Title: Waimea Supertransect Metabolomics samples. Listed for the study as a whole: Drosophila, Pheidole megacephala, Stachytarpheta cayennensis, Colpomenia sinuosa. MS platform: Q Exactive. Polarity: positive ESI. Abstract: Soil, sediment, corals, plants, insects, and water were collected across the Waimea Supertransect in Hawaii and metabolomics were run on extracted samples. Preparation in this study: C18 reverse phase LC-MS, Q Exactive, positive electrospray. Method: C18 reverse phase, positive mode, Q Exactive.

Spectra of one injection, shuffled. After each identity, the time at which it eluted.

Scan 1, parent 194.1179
107.050 5.9% [C7H7O+ (loss of C4H9NO)],
119.049 23.6% [C8H7O+ (loss of C3H9NO)],
135.044 62.5% [C8H7O2+ (loss of C3H9N)],
194.118 100.0% [C11H16NO2+ precursor]
Assignment: The ion is C11H16NO2+. Retention 3.5 min.

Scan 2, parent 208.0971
84.960 41.9%,
102.971 4.4%,
119.049 100.0% [C8H7O+ (loss of C3H7NO2)],
125.987 10.5%,
143.997 8.7%
Assignment: The ion is C11H14NO3+. Retention 3.7 min.

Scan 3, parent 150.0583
87.027 13.0% [C4H7S+ (loss of CH5NO2)],
102.055 28.5% [C4H8NO2+ (loss of CH4S)],
104.053 100.0% [C4H10NS+ (loss of CH2O2)],
105.935 4.9%,
122.020 8.9%,
133.032 86.7% [C5H9O2S+ (loss of NH3)],
150.058 13.0% [C5H12NO2S+ precursor]
Assignment: [M+H]+ of C5H11NO2S: Methionine, CSCCC(N)C(=O)O. Likely class: Carboxylic acids and derivatives. Retention 0.8 min.
Ranked candidates for C5H11NO2S [M+H]+: Methionine, CSCCC(N)C(=O)O, p=91% | something else, p=9%

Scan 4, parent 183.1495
83.050 6.3% [C5H7O+],
85.065 8.8% [C5H9O+ (loss of C5H10N2)],
100.076 62.4% [C5H10NO+ (loss of C5H9N)],
113.964 22.3%,
118.968 7.1%,
141.959 4.4%,
156.138 100.0% [C9H18NO+ (loss of HCN)],
183.149 16.7% [C10H19N2O+ precursor]
Assignment: C10H19N2O+; most likely C10H18N2O as [M+H]+. No structure assigned. Retention 4.0 min.

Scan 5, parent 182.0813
91.055 11.7% [C7H7+ (loss of C2H5NO3)],
95.050 5.1% [C6H7O+ (loss of C3H5NO2)],
119.049 26.5% [C8H7O+ (loss of CH5NO2)],
123.044 39.8% [C7H7O2+ (loss of C2H5NO)],
136.076 100.0% [C8H10NO+ (loss of CH2O2)],
137.046 17.7%,
147.044 20.3% [C9H7O2+ (loss of H2O + NH3)],
165.055 40.4% [C9H9O3+ (loss of NH3)]
Assignment: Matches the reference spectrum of Tyrosine. Formula C9H11NO3, ion [M+H]+, structure NC(Cc1ccc(O)cc1)C(=O)O. Compound class: Carboxylic acids and derivatives. Retention 0.8 min.

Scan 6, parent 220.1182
85.065 6.8% [C5H9O+],
90.056 100.0% [C3H8NO2+],
95.050 4.1% [C6H7O+],
98.024 10.4% [C4H4NO2+],
103.076 7.1% [C5H11O2+ (*C(O)C(C)(C)CO)],
116.035 17.6% [C4H6NO3+ (*C(=O)NCCC(=O)O)],
124.076 15.4% [C7H10NO+ (loss of C2H8O4)],
142.087 8.0% [C7H12NO2+ (loss of C2H6O3)],
184.097 30.4% [C9H14NO3+ (loss of 2 H2O)],
202.107 46.4% [C9H16NO4+ (loss of H2O)],
220.118 42.6% [C9H18NO5+ precursor]
Assignment: C9H17NO5, seen as [M+H]+. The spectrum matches pantothenic acid, CC(C)(CO)C(O)C(=O)NCCC(=O)O (MSI level 2). Retention 1.4 min.

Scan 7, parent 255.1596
95.086 4.5% [C7H11+],
109.102 16.0% [C8H13+],
125.096 4.5% [C8H13O+],
137.096 5.7% [C9H13O+],
139.076 10.4% [C8H11O2+],
149.133 11.0% [C11H17+],
151.148 10.7% [C11H19+],
167.143 7.8% [C11H19O+ (loss of C3H4O3)],
195.138 100.0% [C12H19O2+ (loss of C2H4O2)],
255.160 8.3% [C14H23O4+ precursor]
Assignment: The ion is C14H23O4+. Retention 4.8 min.

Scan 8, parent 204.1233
85.029 100.0% [C4H5O2+ acylcarnitine marker],
128.951 9.9%,
144.102 4.2% [C7H14NO2+ (loss of C2H4O2)],
145.050 13.5% [C6H9O4+ (*CC(CC(=O)O)OC(C)=O)],
204.123 38.6% [C9H18NO4+ precursor]
Assignment: [M]+ of C9H18NO4: Acetylcarnitine, CC(=O)OC(CC(=O)O)C[N+](C)(C)C. Retention 0.7 min.
Ranked candidates for C9H18NO4 [M]+: Acetylcarnitine, CC(=O)OC(CC(=O)O)C[N+](C)(C)C, p=96% | something else, p=4%
